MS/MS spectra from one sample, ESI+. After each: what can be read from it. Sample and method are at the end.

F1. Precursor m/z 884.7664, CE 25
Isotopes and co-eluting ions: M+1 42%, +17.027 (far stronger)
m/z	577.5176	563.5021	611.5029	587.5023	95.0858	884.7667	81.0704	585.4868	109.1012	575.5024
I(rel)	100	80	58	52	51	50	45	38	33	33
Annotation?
triacylglycerol; TG 53:5; C56H98O6; [M+NH4]+. Sum composition; the individual chains are not resolved. It comes off at 16.3 min.
Assigned peaks: m/z 884.7667 precursor; m/z 611.5029 C40H67O4+; m/z 587.5023 C38H67O4+; m/z 585.4868 C38H65O4+; m/z 577.5176 C37H69O4+; m/z 575.5024 C37H67O4+; m/z 563.5021 C36H67O4+; m/z 109.1012 C8H13+; m/z 95.0858 C7H11+; m/z 81.0704 C6H9+

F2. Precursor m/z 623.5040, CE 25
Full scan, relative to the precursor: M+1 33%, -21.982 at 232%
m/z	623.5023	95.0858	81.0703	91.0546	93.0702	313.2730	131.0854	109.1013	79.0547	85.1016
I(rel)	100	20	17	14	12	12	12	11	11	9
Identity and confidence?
C41H67O4+; most likely C41H68O5 as [M+H-H2O]+. No structure assigned. Class: Glycerolipids. Confidence 0.94. It comes off at 16.3 min.
Assigned peaks: m/z 623.5023 precursor; m/z 313.2730 C19H37O3+; m/z 131.0854 C10H11+; m/z 109.1013 C8H13+; m/z 95.0858 C7H11+; m/z 93.0702 C7H9+; m/z 91.0546 C7H7+; m/z 85.1016 C6H13+; m/z 81.0703 C6H9+; m/z 79.0547 C6H7+

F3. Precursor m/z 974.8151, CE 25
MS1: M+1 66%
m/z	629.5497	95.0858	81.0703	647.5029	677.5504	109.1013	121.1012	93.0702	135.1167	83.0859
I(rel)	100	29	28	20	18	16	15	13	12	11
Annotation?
Lipid: TG 60:9 (C63H104O6, [M+NH4]+). Sum composition; the individual chains are not resolved. It comes off at 16.3 min.
Assigned peaks: m/z 677.5504 C45H73O4+; m/z 647.5029 C43H67O4+; m/z 629.5497 C41H73O4+; m/z 135.1167 C10H15+; m/z 121.1012 C9H13+; m/z 109.1013 C8H13+; m/z 95.0858 C7H11+; m/z 93.0702 C7H9+; m/z 83.0859 C6H11+; m/z 81.0703 C6H9+

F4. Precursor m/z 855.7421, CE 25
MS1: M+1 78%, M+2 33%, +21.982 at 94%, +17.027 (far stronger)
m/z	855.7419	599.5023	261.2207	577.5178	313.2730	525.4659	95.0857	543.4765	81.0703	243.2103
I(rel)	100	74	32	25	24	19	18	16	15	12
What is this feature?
C55H99O6+; most likely C55H98O6 as [M+H]+. No structure assigned. Confidence 0.96. It comes off at 16.4 min.
Assigned peaks: m/z 855.7419 precursor; m/z 599.5023 C39H67O4+; m/z 577.5178 C37H69O4+; m/z 543.4765 C36H63O3+; m/z 525.4659 C36H61O2+; m/z 313.2730 C19H37O3+; m/z 261.2207 C18H29O+; m/z 243.2103 C18H27+; m/z 95.0857 C7H11+; m/z 81.0703 C6H9+

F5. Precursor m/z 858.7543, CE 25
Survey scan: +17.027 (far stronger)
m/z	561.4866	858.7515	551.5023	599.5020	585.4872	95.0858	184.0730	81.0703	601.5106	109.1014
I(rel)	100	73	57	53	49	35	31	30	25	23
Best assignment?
The ion is best explained as C54H100NO6+. It comes off at 16.4 min.
Assigned peaks: m/z 858.7515 precursor; m/z 601.5106 C38H67NO4+•; m/z 599.5020 C39H67O4+; m/z 585.4872 C38H65O4+; m/z 561.4866 C36H65O4+; m/z 551.5023 C35H67O4+; m/z 184.0730 C9H12O4+•; m/z 109.1014 C8H13+; m/z 95.0858 C7H11+; m/z 81.0703 C6H9+

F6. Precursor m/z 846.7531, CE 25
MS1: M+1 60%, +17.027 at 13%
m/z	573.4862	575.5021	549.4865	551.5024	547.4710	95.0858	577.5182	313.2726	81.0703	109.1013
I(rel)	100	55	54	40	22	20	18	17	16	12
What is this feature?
triacylglycerol; TG 50:3; C53H96O6; [M+NH4]+. It comes off at 16.4 min.
Assigned peaks: m/z 577.5182 C37H69O4+; m/z 575.5021 C37H67O4+; m/z 551.5024 C35H67O4+; m/z 549.4865 C35H65O4+; m/z 547.4710 C35H63O4+; m/z 109.1013 C8H13+; m/z 95.0858 C7H11+; m/z 81.0703 C6H9+

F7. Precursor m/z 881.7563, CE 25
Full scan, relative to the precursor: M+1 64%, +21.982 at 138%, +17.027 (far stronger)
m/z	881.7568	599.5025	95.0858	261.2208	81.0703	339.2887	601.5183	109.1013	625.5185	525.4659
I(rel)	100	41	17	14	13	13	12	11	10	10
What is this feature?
C57H101O6+; most likely C57H100O6 as [M+H]+. No structure assigned. Class: Glycerolipids. Confidence 0.92. It comes off at 16.4 min.
Assigned peaks: m/z 881.7568 precursor; m/z 625.5185 C41H69O4+; m/z 601.5183 C39H69O4+; m/z 599.5025 C39H67O4+; m/z 525.4659 C36H61O2+; m/z 339.2887 C21H39O3+; m/z 261.2208 C18H29O+; m/z 109.1013 C8H13+; m/z 95.0858 C7H11+; m/z 81.0703 C6H9+

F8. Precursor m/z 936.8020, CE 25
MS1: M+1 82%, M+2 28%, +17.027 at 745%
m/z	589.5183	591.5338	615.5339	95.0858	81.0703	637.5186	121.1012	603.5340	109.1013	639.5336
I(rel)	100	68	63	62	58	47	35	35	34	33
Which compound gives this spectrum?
Lipid: TG 57:7 (C60H102O6, [M+NH4]+). It comes off at 16.4 min.
Assigned peaks: m/z 639.5336 C42H71O4+; m/z 637.5186 C42H69O4+; m/z 615.5339 C40H71O4+; m/z 603.5340 C39H71O4+; m/z 591.5338 C38H71O4+; m/z 589.5183 C38H69O4+; m/z 121.1012 C9H13+; m/z 109.1013 C8H13+; m/z 95.0858 C7H11+; m/z 81.0703 C6H9+

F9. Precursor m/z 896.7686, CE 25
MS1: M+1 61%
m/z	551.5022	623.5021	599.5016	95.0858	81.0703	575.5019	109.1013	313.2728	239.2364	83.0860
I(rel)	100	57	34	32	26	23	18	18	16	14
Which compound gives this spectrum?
Level 3: TG 54:6 | C57H98O6 | [M+NH4]+. It comes off at 16.4 min.
Assigned peaks: m/z 623.5021 C41H67O4+; m/z 575.5019 C37H67O4+; m/z 551.5022 C35H67O4+; m/z 239.2364 C16H31O+; m/z 109.1013 C8H13+; m/z 95.0858 C7H11+; m/z 83.0860 C6H11+; m/z 81.0703 C6H9+

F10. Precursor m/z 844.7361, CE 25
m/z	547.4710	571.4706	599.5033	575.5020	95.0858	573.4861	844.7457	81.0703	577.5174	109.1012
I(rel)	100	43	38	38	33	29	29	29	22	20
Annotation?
Unassigned. It comes off at 16.4 min.

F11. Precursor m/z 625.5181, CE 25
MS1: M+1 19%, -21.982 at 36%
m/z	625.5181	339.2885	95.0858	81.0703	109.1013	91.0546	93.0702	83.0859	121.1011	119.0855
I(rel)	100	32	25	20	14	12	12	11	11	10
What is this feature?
Composition C41H69O4+; not identified further. Class: Glycerolipids. Confidence 0.95. It comes off at 16.4 min.
Assigned peaks: m/z 625.5181 precursor; m/z 339.2885 C21H39O3+; m/z 121.1011 C9H13+; m/z 119.0855 C9H11+; m/z 109.1013 C8H13+; m/z 95.0858 C7H11+; m/z 93.0702 C7H9+; m/z 91.0546 C7H7+; m/z 83.0859 C6H11+; m/z 81.0703 C6H9+

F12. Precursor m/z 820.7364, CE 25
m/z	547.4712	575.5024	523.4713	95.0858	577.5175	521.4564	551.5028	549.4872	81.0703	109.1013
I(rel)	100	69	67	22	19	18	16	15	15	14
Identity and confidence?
[M+NH4]+ of TG 48:2, C51H94O6 (rule-based lipid annotation). It comes off at 16.4 min.
Assigned peaks: m/z 577.5175 C37H69O4+; m/z 575.5024 C37H67O4+; m/z 551.5028 C35H67O4+; m/z 549.4872 C35H65O4+; m/z 547.4712 C35H63O4+; m/z 523.4713 C33H63O4+; m/z 521.4564 C33H61O4+; m/z 109.1013 C8H13+; m/z 95.0858 C7H11+; m/z 81.0703 C6H9+

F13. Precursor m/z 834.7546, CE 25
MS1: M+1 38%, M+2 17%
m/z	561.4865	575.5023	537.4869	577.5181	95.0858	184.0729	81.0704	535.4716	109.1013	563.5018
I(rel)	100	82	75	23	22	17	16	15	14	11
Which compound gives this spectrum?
Lipid: TG 49:2 (C52H96O6, [M+NH4]+). It comes off at 16.5 min.
Assigned peaks: m/z 577.5181 C37H69O4+; m/z 575.5023 C37H67O4+; m/z 561.4865 C36H65O4+; m/z 537.4869 C34H65O4+; m/z 535.4716 C34H63O4+; m/z 109.1013 C8H13+; m/z 95.0858 C7H11+; m/z 81.0704 C6H9+

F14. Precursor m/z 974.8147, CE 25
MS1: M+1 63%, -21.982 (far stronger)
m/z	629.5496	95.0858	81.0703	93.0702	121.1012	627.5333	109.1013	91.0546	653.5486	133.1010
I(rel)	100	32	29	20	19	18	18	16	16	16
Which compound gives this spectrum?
Ion formula probably C63H108NO6+. It comes off at 16.5 min.
Assigned peaks: m/z 653.5486 C43H73O4+; m/z 629.5496 C41H73O4+; m/z 627.5333 C41H71O4+; m/z 133.1010 C10H13+; m/z 121.1012 C9H13+; m/z 109.1013 C8H13+; m/z 95.0858 C7H11+; m/z 93.0702 C7H9+; m/z 91.0546 C7H7+; m/z 81.0703 C6H9+

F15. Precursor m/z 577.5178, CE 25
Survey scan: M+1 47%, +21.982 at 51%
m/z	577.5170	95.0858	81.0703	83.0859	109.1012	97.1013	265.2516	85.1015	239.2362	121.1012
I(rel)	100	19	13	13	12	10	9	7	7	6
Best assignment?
Composition C37H69O4+; not identified further. Class: Glycerolipids. Confidence 1.00. Co-elutes with F10, which gives this ion as a fragment: possibly formed in the source. It comes off at 16.5 min.
Assigned peaks: m/z 577.5170 precursor; m/z 121.1012 C9H13+; m/z 109.1012 C8H13+; m/z 97.1013 C7H13+; m/z 95.0858 C7H11+; m/z 85.1015 C6H13+; m/z 83.0859 C6H11+; m/z 81.0703 C6H9+

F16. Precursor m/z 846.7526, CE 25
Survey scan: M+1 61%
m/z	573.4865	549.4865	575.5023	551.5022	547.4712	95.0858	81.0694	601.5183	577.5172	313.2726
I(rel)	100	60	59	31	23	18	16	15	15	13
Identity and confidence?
[M+NH4]+ of TG 50:3, C53H96O6 (rule-based lipid annotation). It comes off at 16.5 min.
Assigned peaks: m/z 601.5183 C39H69O4+; m/z 575.5023 C37H67O4+; m/z 573.4865 C37H65O4+; m/z 551.5022 C35H67O4+; m/z 549.4865 C35H65O4+; m/z 547.4712 C35H63O4+; m/z 95.0858 C7H11+; m/z 81.0694 C6H9+

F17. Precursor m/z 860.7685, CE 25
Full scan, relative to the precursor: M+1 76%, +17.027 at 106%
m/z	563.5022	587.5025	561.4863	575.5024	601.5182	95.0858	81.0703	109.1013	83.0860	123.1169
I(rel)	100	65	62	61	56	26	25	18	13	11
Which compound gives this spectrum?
[M+NH4]+ of TG 51:3, C54H98O6 (rule-based lipid annotation). It comes off at 16.5 min.
Assigned peaks: m/z 601.5182 C39H69O4+; m/z 587.5025 C38H67O4+; m/z 575.5024 C37H67O4+; m/z 563.5022 C36H67O4+; m/z 561.4863 C36H65O4+; m/z 123.1169 C9H15+; m/z 109.1013 C8H13+; m/z 95.0858 C7H11+; m/z 83.0860 C6H11+; m/z 81.0703 C6H9+

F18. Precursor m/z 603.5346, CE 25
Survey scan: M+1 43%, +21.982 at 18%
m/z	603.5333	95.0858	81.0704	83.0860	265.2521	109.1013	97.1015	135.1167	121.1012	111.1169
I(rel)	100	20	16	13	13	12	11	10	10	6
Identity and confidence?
Composition C39H71O4+; not identified further. Class: Glycerolipids. Confidence 1.00. It comes off at 16.5 min.
Assigned peaks: m/z 603.5333 precursor; m/z 265.2521 C18H33O+; m/z 135.1167 C10H15+; m/z 121.1012 C9H13+; m/z 111.1169 C8H15+; m/z 109.1013 C8H13+; m/z 97.1015 C7H13+; m/z 95.0858 C7H11+; m/z 83.0860 C6H11+; m/z 81.0704 C6H9+

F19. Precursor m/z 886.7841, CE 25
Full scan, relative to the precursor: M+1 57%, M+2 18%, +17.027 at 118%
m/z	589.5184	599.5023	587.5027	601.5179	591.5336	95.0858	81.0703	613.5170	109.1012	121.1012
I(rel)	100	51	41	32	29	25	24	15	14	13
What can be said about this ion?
triacylglycerol; TG 53:4; C56H100O6; [M+NH4]+. Sum composition; the individual chains are not resolved. It comes off at 16.5 min.
Assigned peaks: m/z 601.5179 C39H69O4+; m/z 599.5023 C39H67O4+; m/z 591.5336 C38H71O4+; m/z 589.5184 C38H69O4+; m/z 587.5027 C38H67O4+; m/z 121.1012 C9H13+; m/z 109.1012 C8H13+; m/z 95.0858 C7H11+; m/z 81.0703 C6H9+

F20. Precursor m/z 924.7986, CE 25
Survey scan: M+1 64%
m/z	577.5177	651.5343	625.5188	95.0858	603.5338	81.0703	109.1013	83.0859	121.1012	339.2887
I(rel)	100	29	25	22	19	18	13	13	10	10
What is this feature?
Level 3: TG 56:6 | C59H102O6 | [M+NH4]+. It comes off at 16.6 min.
Assigned peaks: m/z 651.5343 C43H71O4+; m/z 625.5188 C41H69O4+; m/z 603.5338 C39H71O4+; m/z 577.5177 C37H69O4+; m/z 339.2887 C21H39O3+; m/z 121.1012 C9H13+; m/z 109.1013 C8H13+; m/z 95.0858 C7H11+; m/z 83.0859 C6H11+; m/z 81.0703 C6H9+

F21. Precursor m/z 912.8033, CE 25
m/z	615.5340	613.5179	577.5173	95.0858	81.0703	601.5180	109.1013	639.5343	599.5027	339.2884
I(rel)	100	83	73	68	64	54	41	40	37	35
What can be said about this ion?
Composition C58H106NO6+; not identified further. Class: Glycerolipids. Confidence 0.99. It comes off at 16.6 min.
Assigned peaks: m/z 639.5343 C42H71O4+; m/z 615.5340 C40H71O4+; m/z 613.5179 C40H69O4+; m/z 601.5180 C39H69O4+; m/z 599.5027 C39H67O4+; m/z 109.1013 C8H13+; m/z 95.0858 C7H11+; m/z 81.0703 C6H9+

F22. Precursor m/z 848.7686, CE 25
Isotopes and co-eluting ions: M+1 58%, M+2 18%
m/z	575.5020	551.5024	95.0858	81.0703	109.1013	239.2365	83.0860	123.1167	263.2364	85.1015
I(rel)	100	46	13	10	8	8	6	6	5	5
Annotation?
Level 3: TG 50:2 | C53H98O6 | [M+NH4]+. It comes off at 16.6 min.
Assigned peaks: m/z 575.5020 C37H67O4+; m/z 551.5024 C35H67O4+; m/z 263.2364 C18H31O+; m/z 239.2365 C16H31O+; m/z 123.1167 C9H15+; m/z 109.1013 C8H13+; m/z 95.0858 C7H11+; m/z 85.1015 C6H13+; m/z 83.0860 C6H11+; m/z 81.0703 C6H9+

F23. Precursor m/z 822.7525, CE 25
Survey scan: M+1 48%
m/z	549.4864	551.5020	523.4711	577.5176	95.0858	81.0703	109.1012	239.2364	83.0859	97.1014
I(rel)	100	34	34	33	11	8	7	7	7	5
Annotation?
Lipid: TG 48:1 (C51H96O6, [M+NH4]+). It comes off at 16.6 min.
Assigned peaks: m/z 577.5176 C37H69O4+; m/z 551.5020 C35H67O4+; m/z 549.4864 C35H65O4+; m/z 523.4711 C33H63O4+; m/z 239.2364 C16H31O+; m/z 109.1012 C8H13+; m/z 97.1014 C7H13+; m/z 95.0858 C7H11+; m/z 83.0859 C6H11+; m/z 81.0703 C6H9+

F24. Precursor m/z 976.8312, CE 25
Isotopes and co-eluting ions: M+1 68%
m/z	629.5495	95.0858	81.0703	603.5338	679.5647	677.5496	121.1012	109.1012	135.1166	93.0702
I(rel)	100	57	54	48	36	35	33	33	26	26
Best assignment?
Lipid: TG 60:8 (C63H106O6, [M+NH4]+). Sum composition; the individual chains are not resolved. It comes off at 16.6 min.
Assigned peaks: m/z 679.5647 C45H75O4+; m/z 677.5496 C45H73O4+; m/z 629.5495 C41H73O4+; m/z 603.5338 C39H71O4+; m/z 135.1166 C10H15+; m/z 121.1012 C9H13+; m/z 109.1012 C8H13+; m/z 95.0858 C7H11+; m/z 93.0702 C7H9+; m/z 81.0703 C6H9+

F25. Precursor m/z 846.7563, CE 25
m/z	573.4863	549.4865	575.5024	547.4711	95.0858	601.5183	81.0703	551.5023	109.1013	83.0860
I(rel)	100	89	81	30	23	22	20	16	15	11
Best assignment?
triacylglycerol; TG 50:3; C53H96O6; [M+NH4]+. It comes off at 16.6 min.
Assigned peaks: m/z 601.5183 C39H69O4+; m/z 575.5024 C37H67O4+; m/z 573.4863 C37H65O4+; m/z 551.5023 C35H67O4+; m/z 549.4865 C35H65O4+; m/z 547.4711 C35H63O4+; m/z 109.1013 C8H13+; m/z 95.0858 C7H11+; m/z 83.0860 C6H11+; m/z 81.0703 C6H9+

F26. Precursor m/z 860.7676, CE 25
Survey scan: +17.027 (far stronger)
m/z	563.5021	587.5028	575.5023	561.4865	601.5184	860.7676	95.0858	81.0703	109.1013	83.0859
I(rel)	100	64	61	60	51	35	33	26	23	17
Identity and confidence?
Lipid: TG 51:3 (C54H98O6, [M+NH4]+). It comes off at 16.6 min.
Assigned peaks: m/z 860.7676 precursor; m/z 601.5184 C39H69O4+; m/z 587.5028 C38H67O4+; m/z 575.5023 C37H67O4+; m/z 563.5021 C36H67O4+; m/z 561.4865 C36H65O4+; m/z 109.1013 C8H13+; m/z 95.0858 C7H11+; m/z 83.0859 C6H11+; m/z 81.0703 C6H9+

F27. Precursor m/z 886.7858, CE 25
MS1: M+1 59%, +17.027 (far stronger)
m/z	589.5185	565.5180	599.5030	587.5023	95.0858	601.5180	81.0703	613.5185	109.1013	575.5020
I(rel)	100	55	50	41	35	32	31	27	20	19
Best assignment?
triacylglycerol; TG 53:4; C56H100O6; [M+NH4]+. Only the total of carbons and double bonds is known. It comes off at 16.7 min.
Assigned peaks: m/z 613.5185 C40H69O4+; m/z 601.5180 C39H69O4+; m/z 599.5030 C39H67O4+; m/z 589.5185 C38H69O4+; m/z 587.5023 C38H67O4+; m/z 575.5020 C37H67O4+; m/z 565.5180 C36H69O4+; m/z 109.1013 C8H13+; m/z 95.0858 C7H11+; m/z 81.0703 C6H9+

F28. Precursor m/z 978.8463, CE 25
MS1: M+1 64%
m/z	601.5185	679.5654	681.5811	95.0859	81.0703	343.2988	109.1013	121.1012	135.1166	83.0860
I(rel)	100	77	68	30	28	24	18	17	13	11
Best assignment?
[M+NH4]+ of TG 60:7, C63H108O6 (rule-based lipid annotation). Sum composition; the individual chains are not resolved. It comes off at 16.7 min.
Assigned peaks: m/z 681.5811 C45H77O4+; m/z 679.5654 C45H75O4+; m/z 601.5185 C39H69O4+; m/z 343.2988 C24H39O+; m/z 135.1166 C10H15+; m/z 121.1012 C9H13+; m/z 109.1013 C8H13+; m/z 95.0859 C7H11+; m/z 83.0860 C6H11+; m/z 81.0703 C6H9+

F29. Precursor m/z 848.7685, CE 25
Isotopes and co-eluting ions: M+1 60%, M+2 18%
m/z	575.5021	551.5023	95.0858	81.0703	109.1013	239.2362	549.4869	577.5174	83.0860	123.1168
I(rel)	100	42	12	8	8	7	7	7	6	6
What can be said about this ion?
triacylglycerol; TG 50:2; C53H98O6; [M+NH4]+. It comes off at 16.7 min.
Assigned peaks: m/z 575.5021 C37H67O4+; m/z 551.5023 C35H67O4+; m/z 549.4869 C35H65O4+; m/z 123.1168 C9H15+; m/z 109.1013 C8H13+; m/z 95.0858 C7H11+; m/z 83.0860 C6H11+; m/z 81.0703 C6H9+

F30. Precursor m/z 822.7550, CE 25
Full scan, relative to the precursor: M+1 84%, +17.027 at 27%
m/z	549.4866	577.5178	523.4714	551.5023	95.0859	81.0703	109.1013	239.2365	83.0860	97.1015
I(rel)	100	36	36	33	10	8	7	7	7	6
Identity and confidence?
Level 3: TG 48:1 | C51H96O6 | [M+NH4]+. It comes off at 16.7 min.
Assigned peaks: m/z 577.5178 C37H69O4+; m/z 551.5023 C35H67O4+; m/z 549.4866 C35H65O4+; m/z 523.4714 C33H63O4+; m/z 239.2365 C16H31O+; m/z 109.1013 C8H13+; m/z 97.1015 C7H13+; m/z 95.0859 C7H11+; m/z 83.0860 C6H11+; m/z 81.0703 C6H9+

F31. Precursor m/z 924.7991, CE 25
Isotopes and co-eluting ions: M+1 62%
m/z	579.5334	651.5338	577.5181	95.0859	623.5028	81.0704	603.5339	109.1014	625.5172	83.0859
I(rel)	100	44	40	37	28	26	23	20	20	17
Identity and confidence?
triacylglycerol; TG 56:6; C59H102O6; [M+NH4]+. Only the total of carbons and double bonds is known. It comes off at 16.7 min.
Assigned peaks: m/z 651.5338 C43H71O4+; m/z 623.5028 C41H67O4+; m/z 603.5339 C39H71O4+; m/z 579.5334 C37H71O4+; m/z 577.5181 C37H69O4+; m/z 109.1014 C8H13+; m/z 95.0859 C7H11+; m/z 83.0859 C6H11+; m/z 81.0704 C6H9+

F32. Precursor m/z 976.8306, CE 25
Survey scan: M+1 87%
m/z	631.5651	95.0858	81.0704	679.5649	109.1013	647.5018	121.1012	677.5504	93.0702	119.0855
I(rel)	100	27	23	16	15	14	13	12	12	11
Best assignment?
Level 3: TG 60:8 | C63H106O6 | [M+NH4]+. Sum composition; the individual chains are not resolved. It comes off at 16.7 min.
Assigned peaks: m/z 679.5649 C45H75O4+; m/z 677.5504 C45H73O4+; m/z 647.5018 C43H67O4+; m/z 631.5651 C41H75O4+; m/z 121.1012 C9H13+; m/z 119.0855 C9H11+; m/z 109.1013 C8H13+; m/z 95.0858 C7H11+; m/z 93.0702 C7H9+; m/z 81.0704 C6H9+

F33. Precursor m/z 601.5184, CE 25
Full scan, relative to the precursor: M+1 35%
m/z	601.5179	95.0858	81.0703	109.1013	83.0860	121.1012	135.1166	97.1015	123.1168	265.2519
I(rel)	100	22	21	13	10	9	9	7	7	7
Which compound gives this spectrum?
Composition C39H69O4+; not identified further. Class: Glycerolipids. Confidence 1.00. It comes off at 16.7 min.
Assigned peaks: m/z 601.5179 precursor; m/z 135.1166 C10H15+; m/z 123.1168 C9H15+; m/z 121.1012 C9H13+; m/z 109.1013 C8H13+; m/z 97.1015 C7H13+; m/z 95.0858 C7H11+; m/z 83.0860 C6H11+; m/z 81.0703 C6H9+

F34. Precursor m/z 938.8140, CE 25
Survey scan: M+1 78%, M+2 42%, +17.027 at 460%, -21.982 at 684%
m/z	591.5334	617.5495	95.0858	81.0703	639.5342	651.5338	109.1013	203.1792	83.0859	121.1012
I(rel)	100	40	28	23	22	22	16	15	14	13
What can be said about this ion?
C60H108NO6+; most likely C60H104O6 as [M+NH4]+. No structure assigned. Class: Glycerolipids. Confidence 0.97. It comes off at 16.7 min.
Assigned peaks: m/z 651.5338 C43H71O4+; m/z 639.5342 C42H71O4+; m/z 617.5495 C40H73O4+; m/z 591.5334 C38H71O4+; m/z 203.1792 C15H23+; m/z 121.1012 C9H13+; m/z 109.1013 C8H13+; m/z 95.0858 C7H11+; m/z 83.0859 C6H11+; m/z 81.0703 C6H9+

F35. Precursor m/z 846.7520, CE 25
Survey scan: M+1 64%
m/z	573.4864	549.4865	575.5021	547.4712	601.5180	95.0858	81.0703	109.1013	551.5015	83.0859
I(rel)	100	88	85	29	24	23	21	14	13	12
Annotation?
[M+NH4]+ of TG 50:3, C53H96O6 (rule-based lipid annotation). It comes off at 16.7 min.
Assigned peaks: m/z 601.5180 C39H69O4+; m/z 575.5021 C37H67O4+; m/z 573.4864 C37H65O4+; m/z 549.4865 C35H65O4+; m/z 547.4712 C35H63O4+; m/z 109.1013 C8H13+; m/z 95.0858 C7H11+; m/z 83.0859 C6H11+; m/z 81.0703 C6H9+

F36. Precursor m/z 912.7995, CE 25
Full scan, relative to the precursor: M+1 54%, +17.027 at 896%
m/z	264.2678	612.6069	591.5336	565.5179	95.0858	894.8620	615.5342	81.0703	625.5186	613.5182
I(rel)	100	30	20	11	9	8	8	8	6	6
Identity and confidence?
Level 3: TG 55:5 | C58H102O6 | [M+NH4]+. It comes off at 16.7 min.
Assigned peaks: m/z 625.5186 C41H69O4+; m/z 615.5342 C40H71O4+; m/z 613.5182 C40H69O4+; m/z 591.5336 C38H71O4+; m/z 565.5179 C36H69O4+; m/z 95.0858 C7H11+; m/z 81.0703 C6H9+

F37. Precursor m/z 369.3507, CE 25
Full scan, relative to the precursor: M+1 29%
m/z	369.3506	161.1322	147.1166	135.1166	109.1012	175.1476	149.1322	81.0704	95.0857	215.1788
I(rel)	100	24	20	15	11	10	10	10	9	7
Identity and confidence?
Composition C27H45+; not identified further. Possibly formed in the source. Confidence 1.00. It comes off at 16.8 min.
Assigned peaks: m/z 369.3506 precursor; m/z 175.1476 C13H19+ (loss of C14H26); m/z 161.1322 C12H17+; m/z 149.1322 C11H17+; m/z 147.1166 C11H15+; m/z 135.1166 C10H15+; m/z 109.1012 C8H13+; m/z 95.0857 C7H11+; m/z 81.0704 C6H9+

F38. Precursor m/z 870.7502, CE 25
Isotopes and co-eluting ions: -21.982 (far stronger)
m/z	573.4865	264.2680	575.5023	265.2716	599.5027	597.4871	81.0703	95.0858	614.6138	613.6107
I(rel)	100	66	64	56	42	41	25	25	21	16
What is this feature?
Composition C55H100NO6+; not identified further. Class: Glycerolipids. Confidence 0.99. It comes off at 16.8 min.
Assigned peaks: m/z 599.5027 C39H67O4+; m/z 597.4871 C39H65O4+; m/z 575.5023 C37H67O4+; m/z 573.4865 C37H65O4+; m/z 264.2680 C18H34N+; m/z 95.0858 C7H11+; m/z 81.0703 C6H9+

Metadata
Species: Mus musculus
Acquired on: Thermo Q Exactive Plus Orbitrap
Genotype: wild type
Treatment: 24 h fasting, no NAC
Material: liver
Method: positive mode, reversed phase C18
This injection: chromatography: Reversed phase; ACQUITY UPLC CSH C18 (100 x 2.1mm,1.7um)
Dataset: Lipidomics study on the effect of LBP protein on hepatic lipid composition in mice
